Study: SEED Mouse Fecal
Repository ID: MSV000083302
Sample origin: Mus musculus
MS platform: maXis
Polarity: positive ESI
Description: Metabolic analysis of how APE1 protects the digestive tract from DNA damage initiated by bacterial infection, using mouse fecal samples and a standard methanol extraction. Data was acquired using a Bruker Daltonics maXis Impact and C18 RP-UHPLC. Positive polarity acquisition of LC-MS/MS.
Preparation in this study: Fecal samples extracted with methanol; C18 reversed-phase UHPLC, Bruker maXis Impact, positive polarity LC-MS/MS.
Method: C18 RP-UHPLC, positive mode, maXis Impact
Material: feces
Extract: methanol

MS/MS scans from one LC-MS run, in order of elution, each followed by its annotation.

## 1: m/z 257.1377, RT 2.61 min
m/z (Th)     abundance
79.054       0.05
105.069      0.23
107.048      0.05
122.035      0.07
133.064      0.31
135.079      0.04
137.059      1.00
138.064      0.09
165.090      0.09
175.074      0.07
C13H21O5+; most likely C13H20O5 as [M+H]+. No structure assigned. (p = 0.97).
Peaks:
  175.074 C11H11O2+ loss of C2H10O3
  165.090 C10H13O2+ loss of C3H8O3
  137.059 C8H9O2+
  135.079 C9H11O+
  133.064 C9H9O+
  107.048 C7H7O+
  105.069 C8H9+
  79.054 C6H7+
Chance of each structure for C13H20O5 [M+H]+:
  2-[4-(3-Hydroxypropyl)-2-methoxyphenoxy]-1,3-propanediol, COc1cc(CCCO)ccc1OC(CO)CO (0.50)
  not listed (0.50)

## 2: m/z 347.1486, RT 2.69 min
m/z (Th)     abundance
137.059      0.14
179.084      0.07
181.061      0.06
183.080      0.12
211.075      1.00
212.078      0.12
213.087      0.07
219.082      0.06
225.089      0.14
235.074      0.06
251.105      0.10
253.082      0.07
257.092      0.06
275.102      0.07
C19H23O6+; most likely C19H22O6 as [M+H]+. No structure assigned. (p = 0.91).
Peaks:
  251.105 C17H15O2+ loss of C2H8O4
  235.074 C16H11O2+
  225.089 C15H13O2+
  211.075 C14H11O2+
  183.080 C13H11O+
  179.084 C14H11+
  137.059 C8H9O2+
Chance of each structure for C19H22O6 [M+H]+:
  Oc1ccc2cc1-c1cc(ccc1O)CC(O)C(O)CC(O)C(O)C2 (0.35)
  Oc1ccc2cc1-c1cc(ccc1O)CC(O)C(O)C(O)CC(O)C2 (0.11)
  not listed (0.54)

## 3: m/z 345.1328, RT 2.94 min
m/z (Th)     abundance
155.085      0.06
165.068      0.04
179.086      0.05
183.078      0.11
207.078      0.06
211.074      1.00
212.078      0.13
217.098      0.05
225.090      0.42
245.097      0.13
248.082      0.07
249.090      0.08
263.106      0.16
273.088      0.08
C19H21O6+; most likely C19H20O6 as [M+H]+. No structure assigned. (p = 0.94).
Peaks:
  273.088 C19H13O2+ loss of H8O4
  263.106 C18H15O2+ loss of CH6O4
  249.090 C17H13O2+ loss of C2H8O4
  225.090 C15H13O2+
  211.074 C14H11O2+
  207.078 C15H11O+
  165.068 C13H9+
  155.085 C12H11+
Chance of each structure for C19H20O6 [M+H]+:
  carpinontriol B, O=C1CCc2ccc(O)c(c2)-c2cc(ccc2O)CC(O)C(O)C1O (0.13)
  Carpinontriol A, O=C1CC(O)C(O)Cc2ccc(O)c(c2)-c2cc(ccc2O)CC1O (0.11)
  O=C1CC(O)Cc2ccc(O)c(c2)-c2cc(ccc2O)CC(O)C1O (0.04)
  not listed (0.72)

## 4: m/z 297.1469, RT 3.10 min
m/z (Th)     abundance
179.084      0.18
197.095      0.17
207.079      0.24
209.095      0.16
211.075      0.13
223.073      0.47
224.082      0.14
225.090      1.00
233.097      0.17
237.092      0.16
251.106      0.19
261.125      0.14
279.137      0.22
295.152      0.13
Best ion formula, uncertain: C19H21O3+. (p = 0.77).
Peaks:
  279.137 C19H19O2+ loss of H2O
  261.125 C19H17O+ loss of 2 H2O
  251.106 C17H15O2+ loss of C2H6O
  225.090 C15H13O2+ loss of C4H8O
  224.082 C15H12O2+•
  223.073 C15H11O2+ loss of C4H10O
  211.075 C14H11O2+ loss of C5H10O
  209.095 C15H13O+ loss of C4H8O2
  207.079 C15H11O+ loss of C4H10O2
  197.095 C14H13O+
  179.084 C14H11+

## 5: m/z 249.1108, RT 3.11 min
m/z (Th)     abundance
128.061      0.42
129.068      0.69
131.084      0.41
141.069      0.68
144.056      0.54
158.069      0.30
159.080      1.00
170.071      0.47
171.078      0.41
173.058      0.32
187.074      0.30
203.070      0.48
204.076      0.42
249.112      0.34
Composition C14H17O4+; not identified further. (p = 1.00).
Peaks:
  249.112 C14H17O4+ precursor
  204.076 C12H12O3+•
  203.070 C12H11O3+ loss of C2H6O
  187.074 C12H11O2+ loss of C2H6O2
  173.058 C11H9O2+ loss of C3H8O2
  170.071 C12H10O+•
  159.080 C11H11O+ loss of C3H6O3
  144.056 C10H8O+•
  141.069 C11H9+
  131.084 C10H11+
  129.068 C10H9+
  128.061 C10H8+•

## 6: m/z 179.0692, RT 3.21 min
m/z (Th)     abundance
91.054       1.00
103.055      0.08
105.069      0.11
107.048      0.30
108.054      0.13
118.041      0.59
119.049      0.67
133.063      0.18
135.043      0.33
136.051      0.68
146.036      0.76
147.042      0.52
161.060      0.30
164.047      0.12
C10H11O3+; most likely C10H10O3 as [M+H]+. No structure assigned. (p = 0.94).
Peaks:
  164.047 C9H8O3+•
  147.042 C9H7O2+ loss of CH4O
  146.036 C9H6O2+•
  136.051 C8H8O2+•
  135.043 C8H7O2+ loss of C2H4O
  119.049 C8H7O+ loss of C2H4O2
  118.041 C8H6O+•
  107.048 C7H7O+ loss of C3H4O2
  105.069 C8H9+ loss of C2H2O3
  91.054 C7H7+ loss of C3H4O3
Chance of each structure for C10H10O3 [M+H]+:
  Coniferyl aldehyde, COc1cc(C=CC=O)ccc1O (0.15)
  3-(3-hydroxy-4-methoxyphenyl)prop-2-enal, COc1ccc(C=CC=O)cc1O (0.14)
  3-(2-hydroxy-3-methoxyphenyl)prop-2-enal, COc1cccc(C=CC=O)c1O (0.05)
  3-(3-hydroxy-2-methoxyphenyl)prop-2-enal, COc1c(O)cccc1C=CC=O (0.04)
  not listed (0.62)

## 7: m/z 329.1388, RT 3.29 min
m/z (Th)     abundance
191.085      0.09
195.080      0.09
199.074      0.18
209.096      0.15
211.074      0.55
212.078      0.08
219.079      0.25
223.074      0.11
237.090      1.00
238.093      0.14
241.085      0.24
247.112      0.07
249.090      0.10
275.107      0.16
C19H21O5+; most likely C19H20O5 as [M+H]+. No structure assigned. (p = 0.93).
Peaks:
  249.090 C17H13O2+ loss of C2H8O3
  241.085 C15H13O3+ loss of C4H8O2
  237.090 C16H13O2+ loss of C3H8O3
  223.074 C15H11O2+
  219.079 C16H11O+
  211.074 C14H11O2+
  199.074 C13H11O2+
  195.080 C14H11O+
  191.085 C15H11+
Chance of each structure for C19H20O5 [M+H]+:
  O=C1CCc2ccc(O)c(c2)-c2cc(ccc2O)CC(O)C(O)C1 (0.12)
  Casuarinondiol, O=C1CCC(O)Cc2ccc(O)c(c2)-c2cc(ccc2O)CC1O (0.08)
  O=C1CCc2ccc(O)c(c2)-c2cc(ccc2O)CC(O)CC1O (0.06)
  not listed (0.74)

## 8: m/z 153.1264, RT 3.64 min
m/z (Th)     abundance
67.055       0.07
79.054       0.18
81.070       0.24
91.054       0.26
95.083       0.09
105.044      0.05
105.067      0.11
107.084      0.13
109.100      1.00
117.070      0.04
Composition C10H17O+; not identified further. (p = 0.99).
Peaks:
  109.100 C8H13+ loss of C2H4O
  91.054 C7H7+ loss of C3H10O
  81.070 C6H9+ loss of C4H8O
  79.054 C6H7+ loss of C4H10O
  67.055 C5H7+ loss of C5H10O
Chance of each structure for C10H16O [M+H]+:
  alpha-Campholenal, CC1=CCC(CC=O)C1(C)C (0.13)
  2-(3-propan-2-ylcyclopent-3-en-1-yl)acetaldehyde, CC(C)C1=CCC(CC=O)C1 (0.04)
  not listed (0.83)
